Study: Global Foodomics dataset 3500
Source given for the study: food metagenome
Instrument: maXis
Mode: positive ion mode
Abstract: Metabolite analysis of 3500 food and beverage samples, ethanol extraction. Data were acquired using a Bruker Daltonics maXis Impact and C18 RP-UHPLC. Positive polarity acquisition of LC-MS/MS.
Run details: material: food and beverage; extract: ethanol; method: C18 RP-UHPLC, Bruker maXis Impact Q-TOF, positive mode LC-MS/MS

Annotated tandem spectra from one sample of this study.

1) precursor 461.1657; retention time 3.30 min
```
	145.030 20.5 <C9H5O2+>
	146.033 2.4
	177.056 100.0 <C10H9O3+>
	178.059 10.1
	321.099 5.2
	339.110 2.9
```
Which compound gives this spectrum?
Ion C20H29O12+, likely [M+H]+ of C20H28O12; structure open. (p = 0.99).
Possible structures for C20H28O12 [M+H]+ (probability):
COc1cc(C=CC(=O)OCC2OC(OCC(O)C(O)CO)C(O)C(O)C2O)ccc1O (in silico) 23%
not listed 77%

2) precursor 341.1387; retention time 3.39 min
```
	131.050 16.1 <C9H7O+>
	137.061 100.0 <C8H9O2+>
	145.029 33.2 <C9H5O2+>
	174.068 18.3 <C11H10O2+•>
	177.056 40.0 <C10H9O3+>
	187.076 46.6 <C12H11O2+>
	189.091 25.6
	217.087 24.4 <C13H13O3+>
	219.082 13.3 <C16H11O+>
	231.081 14.0 <C17H11O+>
	248.083 24.5
	251.106 14.2
	263.107 20.3
	265.088 14.5 <C17H13O3+ loss of C3H8O2>
	279.102 26.7 <C18H15O3+ loss of C2H6O2>
	291.102 25.4 <C19H15O3+ loss of CH6O2>
	296.104 27.1
	323.129 14.4 <C20H19O4+ loss of H2O>
```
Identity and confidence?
The ion is C20H21O5+. (p = 1.00)

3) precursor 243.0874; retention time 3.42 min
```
	91.055 4.4 <C7H7+>
	95.014 2.8
	95.051 33.0 <C6H7O+>
	105.036 2.4
	109.066 2.7
	119.050 8.3 <C8H7O+>
	123.009 11.5
	123.045 23.1 <C7H7O2+>
	133.030 4.3 <C8H5O2+>
	137.061 5.9 <C8H9O2+>
	147.045 7.8 <C9H7O2+ loss of C2H8O4>
	151.040 94.9 <C8H7O3+ loss of C3H8O3>
	152.044 6.5
	165.056 100.0 <C9H9O3+ loss of C2H6O3>
	166.059 7.7
	175.039 3.0
	183.066 3.3
```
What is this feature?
Ion C11H15O6+, likely [M+H]+ of C11H14O6; structure open. (p = 0.96)

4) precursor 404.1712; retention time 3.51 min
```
	91.056 6.0 <C7H7+>
	119.051 6.7 <C8H7O+>
	137.061 38.1 <C8H9O2+>
	160.077 5.0 <C10H10NO+>
	165.056 3.2
	176.071 3.4
	190.087 12.3 <C11H12NO2+>
	192.103 64.4 <C11H14NO2+>
	193.106 6.9
	204.068 4.9 <C11H10NO3+>
	218.082 17.7 <C12H12NO3+>
	224.128 8.2 <C12H18NO3+>
	236.093 100.0 <C12H14NO4+>
	237.095 11.7
	250.108 6.0 <C13H16NO4+>
	268.119 23.7 <C13H18NO5+>
	372.143 6.9
	404.171 63.6 <precursor>
```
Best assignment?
The ion is C21H26NO7+. (p = 0.99)

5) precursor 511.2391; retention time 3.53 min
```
	93.072 29.9
	107.087 10.8 <C8H11+>
	119.086 17.6 <C9H11+>
	121.102 100.0 <C9H13+>
	122.106 11.7
	123.118 32.5 <C9H15+>
	129.055 12.9 <C6H9O3+>
	131.087 9.4 <C10H11+>
	139.113 10.7 <C9H15O+>
	147.066 8.7 <C6H11O4+>
	149.097 70.0 <C10H13O+>
	151.112 9.0 <C10H15O+>
	167.108 42.0 <C10H15O2+>
	169.123 42.6 <C10H17O2+>
	177.056 12.8 <C10H9O3+>
	293.139 10.6
	311.150 18.1
	331.176 14.8 <C16H27O7+>
```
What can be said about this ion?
Ion C22H39O13+, likely [M+H]+ of C22H38O13; structure open. (p = 0.92)

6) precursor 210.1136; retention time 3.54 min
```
	91.056 14.1 <C7H7+>
	107.087 6.4
	109.103 5.7
	117.058 17.0 <C8H7N+•>
	118.067 44.3 <C8H8N+ loss of C3H8O3>
	121.102 6.2 <C9H13+ loss of C2H3NO3>
	133.102 9.1 <C10H13+ loss of CH3NO3>
	146.061 100.0 <C9H8NO+ loss of C2H8O2>
	147.066 6.1
	148.040 6.2 <C8H6NO2+ loss of C3H10O>
	151.065 6.4
	152.074 4.7
	164.072 13.1 <C9H10NO2+ loss of C2H6O>
	165.078 7.6
	178.087 89.2 <C10H12NO2+ loss of CH4O>
	179.092 6.2
	180.067 13.5 <C9H10NO3+ loss of C2H6>
	210.115 6.2 <precursor>
```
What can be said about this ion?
The ion is C11H16NO3+. (p = 1.00)

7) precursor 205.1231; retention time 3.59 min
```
	91.055 32.8 <C7H7+>
	103.055 7.8 <C8H7+>
	115.054 12.8 <C9H7+ loss of C4H10O2>
	117.071 13.8 <C9H9+ loss of C4H8O2>
	119.050 11.4 <C8H7O+ loss of C5H10O>
	119.086 100.0 <C9H11+ loss of C4H6O2>
	128.064 6.7
	130.072 5.5
	131.049 8.5
	135.045 5.5 <C8H7O2+ loss of C5H10>
	143.072 5.6
	145.063 12.5
	146.074 7.4
	147.045 7.7 <C9H7O2+ loss of C4H10>
	147.081 10.2 <C10H11O+ loss of C3H6O>
	149.022 10.0
	160.052 6.7
	161.060 27.4 <C10H9O2+ loss of C3H8>
```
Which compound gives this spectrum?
The ion is C13H17O2+. (p = 0.98)

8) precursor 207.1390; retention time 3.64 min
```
	79.056 16.6
	91.056 100.0 <C7H7+>
	95.051 12.5 <C6H7O+>
	105.071 55.6 <C8H9+>
	107.087 61.6 <C8H11+>
	119.052 35.8
	119.086 48.1 <C9H11+ loss of C4H8O2>
	121.102 16.4 <C9H13+ loss of C4H6O2>
	131.087 25.3 <C10H11+ loss of C3H8O2>
	132.022 14.7
	133.066 12.7 <C9H9O+ loss of C4H10O>
	133.102 45.7 <C10H13+ loss of C3H6O2>
	135.045 36.7 <C8H7O2+ loss of C5H12>
	147.045 35.8
	149.024 31.5
	161.133 14.8 <C12H17+ loss of CH2O2>
	163.041 21.6
	164.045 12.7
```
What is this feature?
The ion is C13H19O2+. (p = 0.99)

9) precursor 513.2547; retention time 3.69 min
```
	81.072 12.0
	95.086 5.7 <C7H11+>
	97.102 5.0 <C7H13+>
	109.030 4.5 <C6H5O2+>
	123.118 89.7 <C9H15+>
	124.121 8.0
	127.040 8.1 <C6H7O3+>
	133.102 5.9 <C10H13+>
	141.129 8.7 <C9H17O+>
	151.113 24.0 <C10H15O+>
	169.124 100.0 <C10H17O2+>
	170.126 11.8
	187.134 14.8 <C10H19O3+>
	295.155 8.8
	313.166 11.7
	318.134 10.0 <C14H22O8+•>
	331.176 36.7 <C16H27O7+>
	332.179 7.5
```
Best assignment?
Ion C22H41O13+, likely [M+H]+ of C22H40O13; structure open. (p = 0.93)

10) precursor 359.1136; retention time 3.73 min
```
	123.045 13.8 <C7H7O2+>
	137.061 23.8 <C8H9O2+>
	147.046 4.2 <C9H7O2+>
	149.061 3.1
	151.040 5.2 <C8H7O3+>
	163.040 4.8 <C9H7O3+>
	165.055 100.0 <C9H9O3+>
	166.060 8.9
	167.037 3.3
	167.072 3.9
	174.067 3.2
	175.076 5.7 <C11H11O2+>
	187.076 10.3 <C12H11O2+>
	189.090 4.6
	211.076 3.7
	279.103 4.7 <C18H15O3+ loss of CH4O4>
	281.082 4.2 <C17H13O4+ loss of C2H6O3>
	303.082 3.2
```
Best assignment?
Ion C19H19O7+, likely [M+H]+ of C19H18O7; structure open. (p = 0.91)

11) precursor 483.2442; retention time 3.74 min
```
	81.072 12.7
	95.086 6.4 <C7H11+>
	97.103 6.4 <C7H13+>
	109.030 5.4 <C6H5O2+>
	123.118 80.5 <C9H15+>
	124.121 8.8
	127.040 7.6 <C6H7O3+>
	133.103 5.5 <C10H13+>
	137.061 91.8 <C8H9O2+>
	141.128 6.5 <C9H17O+>
	151.113 27.4 <C10H15O+>
	169.123 100.0 <C10H17O2+>
	170.127 11.9
	187.133 12.6 <C10H19O3+>
	191.144 8.4 <C13H19O+>
	295.156 6.9
	313.166 12.5
	331.175 27.9
```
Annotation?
Ion C21H39O12+, likely [M+H]+ of C21H38O12; structure open. (p = 0.93)

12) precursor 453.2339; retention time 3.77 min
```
	81.072 17.1
	95.087 7.5 <C7H11+>
	97.102 8.4 <C7H13+>
	107.087 3.5
	109.029 5.6 <C6H5O2+>
	123.118 100.0 <C9H15+>
	124.121 9.0
	127.040 8.3 <C6H7O3+>
	133.102 7.5 <C10H13+>
	141.129 7.9 <C9H17O+>
	151.113 27.1 <C10H15O+>
	169.123 96.9 <C10H17O2+>
	170.127 11.6
	187.134 11.7 <C10H19O3+>
	295.155 8.9
	313.165 15.4
	331.177 30.5 <C16H27O7+>
	332.179 5.5
```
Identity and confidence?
Ion C20H37O11+, likely [M+H]+ of C20H36O11; structure open. (p = 0.98)

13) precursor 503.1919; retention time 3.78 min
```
	133.066 7.1 <C9H9O+>
	137.061 100.0 <C8H9O2+>
	138.063 11.4
	139.112 7.3 <C9H15O+>
	161.061 19.9 <C10H9O2+>
	165.056 8.5 <C9H9O3+>
	175.076 33.2 <C11H11O2+>
	177.055 6.9
	187.077 15.0 <C12H11O2+>
	199.076 14.6 <C13H11O2+>
	251.108 31.5 <C17H15O2+>
	252.110 7.4
	279.102 30.4
	280.107 7.3
	291.103 16.5 <C19H15O3+>
	292.107 9.1
	311.128 28.3 <C19H19O4+>
	312.133 7.2
```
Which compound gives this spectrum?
The ion is C26H31O10+. (p = 1.00)

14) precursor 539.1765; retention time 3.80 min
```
	95.051 9.0 <C6H7O+>
	123.045 17.5 <C7H7O2+>
	135.044 10.0 <C8H7O2+>
	137.061 6.2 <C8H9O2+>
	147.044 6.1 <C9H7O2+>
	151.040 95.1 <C8H7O3+>
	152.043 8.8
	165.056 100.0 <C9H9O3+>
	166.059 9.7
	175.039 5.2
	177.056 4.1 <C10H9O3+>
	183.068 5.6
	193.051 26.9 <C10H9O4+>
	196.098 5.7
	211.062 6.1 <C10H11O5+>
	225.077 14.1 <C11H13O5+>
	285.077 4.7 <C16H13O5+>
	388.103 14.1 <C16H20O11+•>
```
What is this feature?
The ion is C25H31O13+. (p = 0.98).
Possible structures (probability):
CC=C1C2OC=C(C(=O)OC)C1CC(=O)OCC(c1ccc(O)c(O)c1)OCC1OC(O2)C(O)C(O)C1O as [M+H]+ 16%
CC=C1C(OC2OC(CO)C(O)C(O)C2O)OC=C(C(=O)OC)C1CC(=O)OCC(O)c1ccc(O)c(O)c1 as [M+H-H2O]+ 8%
CC=C1C(OC2OC(CO)C(O)C(O)C2O)OC=C(C(=O)OC)C1CC(=O)OC=Cc1ccc(O)c(O)c1 as [M+H]+ (in silico) 6%
not listed 70%

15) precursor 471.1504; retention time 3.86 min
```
	81.072 15.0
	123.118 21.8 <C9H15+>
	124.120 12.4
	133.051 11.4 <C5H9O4+>
	137.060 36.0 <C8H9O2+>
	137.134 46.2 <C10H17+>
	138.136 19.2
	145.030 28.1 <C9H5O2+>
	147.045 17.1 <C9H7O2+>
	157.161 18.5
	163.040 46.3 <C9H7O3+>
	165.055 15.7
	169.124 18.9 <C10H17O2+>
	177.055 100.0 <C10H9O3+>
	195.065 16.4
	207.067 30.5 <C11H11O4+>
	225.079 11.8
	249.074 32.1
```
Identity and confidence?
The ion is C21H27O12+. (p = 0.90)

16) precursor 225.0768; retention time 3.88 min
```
	91.057 8.2
	95.051 23.8 <C6H7O+>
	107.051 7.2
	111.045 7.7 <C6H7O2+>
	123.010 5.8
	123.045 9.2 <C7H7O2+>
	125.060 14.6 <C7H9O2+>
	135.047 4.5
	139.040 100.0 <C7H7O3+ loss of C4H6O2>
	140.042 4.3
	145.029 28.2 <C9H5O2+ loss of C2H8O3>
	147.045 12.4 <C9H7O2+ loss of C2H6O3>
	151.040 13.6 <C8H7O3+ loss of C3H6O2>
	153.057 11.1
	163.039 9.1 <C9H7O3+ loss of C2H6O2>
	165.056 23.6 <C9H9O3+ loss of C2H4O2>
	177.055 9.2 <C10H9O3+ loss of CH4O2>
	195.067 7.1 <C10H11O4+ loss of CH2O>
```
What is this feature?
The ion is C11H13O5+. (p = 1.00).
Possible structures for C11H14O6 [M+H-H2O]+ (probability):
Elenolic acid, COC(=O)C1=COC(C)C(C=O)C1CC(=O)O 25%
COC(=O)C1=COC(O)C2C(C)OC(=O)CC12 3%
not listed 72%

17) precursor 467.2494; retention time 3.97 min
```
	81.071 15.7 <C6H9+>
	95.087 8.9
	97.102 7.0 <C7H13+>
	107.086 7.3 <C8H11+>
	109.030 7.1 <C6H5O2+>
	123.118 84.2 <C9H15+>
	124.121 8.4
	127.039 8.3 <C6H7O3+>
	137.060 20.6 <C8H9O2+>
	151.113 22.0 <C10H15O+>
	163.041 9.6
	169.124 100.0 <C10H17O2+>
	170.127 10.6
	187.134 10.3 <C10H19O3+>
	295.154 7.5
	303.050 5.7
	313.165 16.2
	331.175 27.5
```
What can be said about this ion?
Ion C21H39O11+, likely [M+H]+ of C21H38O11; structure open. (p = 0.92)

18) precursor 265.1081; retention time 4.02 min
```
	115.054 22.0
	117.071 28.7 <C9H9+>
	130.041 8.4
	131.087 7.6 <C10H11+>
	145.065 100.0 <C10H9O+>
	146.070 8.5
	147.044 14.5 <C9H7O2+>
	155.059 13.0
	156.057 25.8 <C11H8O+•>
	172.058 8.3
	173.062 48.6
	174.066 11.3
	190.064 71.6 <C11H10O3+•>
	191.067 8.3
	202.066 14.8
	203.071 10.5 <C12H11O3+ loss of C2H6O2>
	205.088 16.4 <C12H13O3+ loss of C2H4O2>
	217.086 30.9
```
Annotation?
The ion is C14H17O5+. (p = 0.97).
Possible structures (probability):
COC(=O)C=CC=Cc1cc(OC)c(O)c(OC)c1 as [M+H]+ 6%
COc1cc(C2OCC3C(O)OCC23)cc(OC)c1O as [M+H-H2O]+ 5%
not listed 89%

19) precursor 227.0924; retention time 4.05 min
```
	79.056 11.2
	91.056 23.1
	93.071 20.1 <C7H9+>
	95.051 18.2
	103.055 24.9 <C8H7+>
	107.050 28.7 <C7H7O+>
	109.030 14.3 <C6H5O2+>
	121.066 100.0 <C8H9O+>
	123.008 15.4
	125.060 11.0 <C7H9O2+>
	131.049 9.7
	135.045 22.5 <C8H7O2+ loss of C3H8O3>
	139.040 16.6 <C7H7O3+ loss of C4H8O2>
	149.061 70.3 <C9H9O2+ loss of C2H6O3>
	153.056 32.2 <C8H9O3+ loss of C3H6O2>
	167.071 14.0 <C9H11O3+ loss of C2H4O2>
	177.056 11.1 <C10H9O3+ loss of CH6O2>
	195.066 20.8 <C10H11O4+ loss of CH4O>
```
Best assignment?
The ion is C11H15O5+. (p = 1.00)

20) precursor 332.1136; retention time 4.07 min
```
	81.072 7.2
	91.056 23.3
	109.065 6.1 <C7H9O+>
	119.050 34.5 <C8H7O+>
	120.045 14.0 <C7H6NO+>
	123.045 4.1 <C7H7O2+>
	123.118 15.0
	135.041 5.1
	137.061 100.0 <C8H9O2+>
	138.063 10.6
	152.072 43.1 <C8H10NO2+>
	164.035 9.5 <C8H6NO3+>
	167.072 7.0 <C9H11O3+>
	169.123 4.4
	178.050 68.4 <C9H8NO3+>
	179.053 5.4
	196.061 18.0 <C9H10NO4+>
	332.113 12.6 <precursor>
```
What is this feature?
Ion C17H18NO6+, likely [M+H]+ of C17H17NO6; structure open. (p = 0.94)

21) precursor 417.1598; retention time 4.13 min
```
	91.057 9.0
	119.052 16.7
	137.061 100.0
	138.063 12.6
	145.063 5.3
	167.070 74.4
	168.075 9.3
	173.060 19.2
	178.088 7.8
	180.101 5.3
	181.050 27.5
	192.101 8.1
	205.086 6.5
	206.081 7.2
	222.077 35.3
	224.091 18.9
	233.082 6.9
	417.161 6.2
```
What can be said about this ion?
Unknown.

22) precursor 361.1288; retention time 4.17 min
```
	91.056 6.6
	119.050 12.3 <C8H7O+>
	137.061 100.0 <C8H9O2+>
	138.064 8.1
	151.040 5.4 <C8H7O3+>
	165.056 26.2 <C9H9O3+>
	166.059 2.3
```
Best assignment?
The ion is C19H21O7+. (p = 0.99).
Possible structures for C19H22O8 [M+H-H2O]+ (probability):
Oleuropein aglycone, CC=C1C(O)OC=C(C(=O)OC)C1CC(=O)OCCc1ccc(O)c(O)c1 30%
2-(3,4-Dihydroxyphenylethyl)-6-epi-elenaiate, COC(=O)C1=COC(C)C(C=O)C1CC(=O)OCCc1ccc(O)c(O)c1 6%
COC(=O)CC1C(C(=O)OCCc2ccc(O)c(O)c2)=COC(C)C1C=O 5%
oleuropein (aldehyde form), CC(=O)OC1=COC(C)C(C=O)C1CC(=O)OCCc1ccc(O)c(O)c1 4%
not listed 55%

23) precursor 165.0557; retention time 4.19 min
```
	77.040 9.2
	78.048 3.8
	79.055 8.9 <C6H7+ loss of C3H2O3>
	91.055 7.8 <C7H7+ loss of C2H2O3>
	93.036 6.2
	94.042 13.8 <C6H6O+•>
	95.050 7.7 <C6H7O+ loss of C3H2O2>
	105.035 27.0 <C7H5O+ loss of C2H4O2>
	106.038 3.1
	109.068 8.1
	121.030 100.0 <C7H5O2+ loss of C2H4O>
	122.037 52.3 <C7H6O2+•>
	123.041 7.3
	133.030 13.0
	135.046 8.9 <C8H7O2+ loss of CH2O>
	137.061 23.4
	151.039 5.6
	165.056 66.1 <precursor>
```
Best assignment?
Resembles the [M+H]+ spectrum of 4-Allylpyrocatechol (C=CCc1ccc(O)c(O)c1, m/z 151.0754); the precursor differs by +O -H2. So [M+H]+ of C9H8O3. The link is tentative. Possibly an in-source product of 22.

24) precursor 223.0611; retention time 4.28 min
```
	79.056 7.8
	95.050 6.1 <C6H7O+>
	105.045 3.3
	107.049 8.7 <C7H7O+>
	123.042 2.7
	135.045 100.0 <C8H7O2+ loss of C3H4O3>
	136.050 8.4
	137.058 3.5
	139.040 5.4 <C7H7O3+ loss of C4H4O2>
	147.046 3.2
	151.040 6.8 <C8H7O3+ loss of C3H4O2>
	155.072 5.2
	163.040 46.2 <C9H7O3+ loss of C2H4O2>
	164.046 5.3
	165.056 18.0 <C9H9O3+ loss of C2H2O2>
	173.024 3.8
	191.035 17.4 <C10H7O4+ loss of CH4O>
	223.061 25.1 <precursor>
```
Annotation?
The ion is C11H11O5+. (p = 1.00)

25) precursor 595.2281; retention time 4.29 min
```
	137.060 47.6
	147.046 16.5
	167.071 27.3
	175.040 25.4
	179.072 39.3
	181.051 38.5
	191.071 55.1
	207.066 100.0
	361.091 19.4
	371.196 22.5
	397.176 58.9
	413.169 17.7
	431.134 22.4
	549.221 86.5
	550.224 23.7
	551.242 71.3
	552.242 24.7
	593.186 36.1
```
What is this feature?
No confident match or formula.

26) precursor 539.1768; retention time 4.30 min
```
	95.051 8.1 <C6H7O+>
	119.050 4.0 <C8H7O+>
	123.045 15.6 <C7H7O2+>
	135.045 8.7 <C8H7O2+>
	137.061 62.5 <C8H9O2+>
	138.064 4.3
	147.045 4.7 <C9H7O2+>
	149.097 3.8
	151.040 86.7 <C8H7O3+>
	152.043 8.6
	165.056 100.0 <C9H9O3+>
	166.059 9.1
	175.040 4.6 <C10H7O3+>
	183.066 4.9 <C9H11O4+>
	193.051 23.2 <C10H9O4+>
	211.062 5.6 <C10H11O5+>
	225.077 11.5 <C11H13O5+>
	285.077 5.7 <C16H13O5+>
```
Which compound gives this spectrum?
The ion is C25H31O13+. (p = 0.98).
Possible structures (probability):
CC=C1C2OC=C(C(=O)OC)C1CC(=O)OCC(c1ccc(O)c(O)c1)OCC1OC(O2)C(O)C(O)C1O as [M+H]+ 12%
CC=C1C(OC2OC(CO)C(O)C(O)C2O)OC=C(C(=O)OC)C1CC(=O)OCC(O)c1ccc(O)c(O)c1 as [M+H-H2O]+ 8%
CC=C1C(OC2OC(CO)C(O)C(O)C2O)OC=C(C(=O)OC)C1CC(=O)OC=Cc1ccc(O)c(O)c1 as [M+H]+ (in silico) 6%
not listed 74%

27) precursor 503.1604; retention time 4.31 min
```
	137.061 11.6 <C8H9O2+>
	178.087 3.9
	204.045 8.2
	240.103 4.0
	258.114 100.0
	259.117 16.9
	289.095 96.6
	290.098 17.3
	292.155 4.8
	322.129 3.8
	336.145 22.9
	337.150 4.1
	425.127 16.7
	426.133 9.6
	443.138 15.6 <C22H16FN8O2+ loss of C2H4O2>
	444.143 3.7
	485.150 4.2 <C24H18FN8O3+ loss of H2O>
	503.159 13.3 <precursor>
```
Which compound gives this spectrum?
Precursor ion composition C24H20FN8O4+; no structure assigned.

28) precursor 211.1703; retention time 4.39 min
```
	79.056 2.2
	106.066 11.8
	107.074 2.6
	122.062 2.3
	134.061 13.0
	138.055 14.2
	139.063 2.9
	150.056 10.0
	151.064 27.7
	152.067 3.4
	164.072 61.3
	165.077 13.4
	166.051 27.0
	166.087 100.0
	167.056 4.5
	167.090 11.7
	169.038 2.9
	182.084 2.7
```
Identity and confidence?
Unassigned.

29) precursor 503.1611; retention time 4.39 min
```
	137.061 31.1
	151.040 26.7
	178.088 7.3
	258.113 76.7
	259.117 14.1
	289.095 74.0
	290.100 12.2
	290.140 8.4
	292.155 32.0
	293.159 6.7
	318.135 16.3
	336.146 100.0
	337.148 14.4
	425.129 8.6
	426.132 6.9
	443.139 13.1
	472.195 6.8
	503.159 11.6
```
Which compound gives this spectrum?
Not annotated.
